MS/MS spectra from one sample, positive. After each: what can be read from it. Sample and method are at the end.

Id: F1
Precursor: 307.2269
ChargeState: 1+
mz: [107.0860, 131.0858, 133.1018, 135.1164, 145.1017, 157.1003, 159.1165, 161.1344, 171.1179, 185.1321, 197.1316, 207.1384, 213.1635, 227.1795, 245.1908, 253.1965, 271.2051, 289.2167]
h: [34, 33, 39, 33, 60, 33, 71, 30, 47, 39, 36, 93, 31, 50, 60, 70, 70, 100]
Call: Fragment formulas: 289.2167 C19H29O2+, 253.1965 C19H25+, 245.1908 C17H25O+, 207.1384 C13H19O2+, 159.1165 C12H15+, 145.1017 C11H13+. Composition C19H31O3+; not identified further. Retention time: 5.0 min.
Ranked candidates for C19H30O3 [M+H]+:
3,17-Dihydroxyandrostan-11-one #, CC12CC(=O)C3C(CCC4CC(O)CCC43C)C1CCC2O, p=0.15
none of these, p=0.85

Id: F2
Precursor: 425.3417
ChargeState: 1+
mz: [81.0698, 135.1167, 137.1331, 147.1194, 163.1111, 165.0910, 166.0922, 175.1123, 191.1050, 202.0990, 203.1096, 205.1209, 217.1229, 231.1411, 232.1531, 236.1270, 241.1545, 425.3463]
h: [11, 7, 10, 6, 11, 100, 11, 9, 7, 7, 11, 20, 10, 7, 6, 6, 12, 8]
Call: Composition C29H45O2+; not identified further. This ion alone may not settle the call. Retention time: 7.0 min.

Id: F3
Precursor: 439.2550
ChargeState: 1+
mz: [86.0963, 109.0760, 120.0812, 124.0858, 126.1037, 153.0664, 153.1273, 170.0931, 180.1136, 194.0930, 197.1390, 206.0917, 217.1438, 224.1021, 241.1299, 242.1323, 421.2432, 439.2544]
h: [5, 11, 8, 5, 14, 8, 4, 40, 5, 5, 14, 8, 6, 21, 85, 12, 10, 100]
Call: Fragment formulas: 241.1299 C10H17N4O3+, 170.0931 C7H12N3O2+, 126.1037 C6H12N3+, 109.0760 C6H9N2+. Likely formula C21H34N4O6 ([M+H]+, ion C21H35N4O6+). Retention time: 3.9 min.

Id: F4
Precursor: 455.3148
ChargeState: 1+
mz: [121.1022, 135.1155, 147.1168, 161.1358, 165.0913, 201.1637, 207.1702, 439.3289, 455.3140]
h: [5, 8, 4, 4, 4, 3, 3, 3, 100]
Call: Composition C27H44NaO4+; not identified further. This ion alone may not settle the call. Retention time: 6.8 min.

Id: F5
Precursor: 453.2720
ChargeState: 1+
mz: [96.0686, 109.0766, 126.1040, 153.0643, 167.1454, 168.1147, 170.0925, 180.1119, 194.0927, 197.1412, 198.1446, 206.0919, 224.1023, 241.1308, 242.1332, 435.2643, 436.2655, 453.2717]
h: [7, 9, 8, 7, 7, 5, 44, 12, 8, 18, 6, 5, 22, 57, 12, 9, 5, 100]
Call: Fragment formulas: 241.1308 C10H17N4O3+, 170.0925 C7H12N3O2+, 109.0766 C6H9N2+. Likely formula C22H36N4O6 ([M+H]+, ion C22H37N4O6+). Retention time: 4.1 min.
Ranked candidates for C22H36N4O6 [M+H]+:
Cn1cncc1CC(NC(=O)CCNC(=O)CCCCCCCCCCC(=O)O)C(=O)O (in silico), p=0.22
none of these, p=0.78

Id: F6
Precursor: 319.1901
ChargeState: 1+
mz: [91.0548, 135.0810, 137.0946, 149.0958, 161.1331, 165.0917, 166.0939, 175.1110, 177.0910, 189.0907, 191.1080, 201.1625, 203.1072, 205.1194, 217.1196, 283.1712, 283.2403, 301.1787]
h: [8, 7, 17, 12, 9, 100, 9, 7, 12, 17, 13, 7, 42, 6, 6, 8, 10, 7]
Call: Fragments: 203.1072 C13H15O2+, 189.0907 C12H13O2+, 165.0917 C10H13O2+. Likely formula C19H26O4 ([M+H]+, ion C19H27O4+). Retention time: 5.6 min.

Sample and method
Source: Acinonyx jubatus
MS platform: maXis
Time: Day 11
Material: feces
Treatment: diet change to new meat diet
Health: healthy
Method: C18 positive ESI maXis
Study: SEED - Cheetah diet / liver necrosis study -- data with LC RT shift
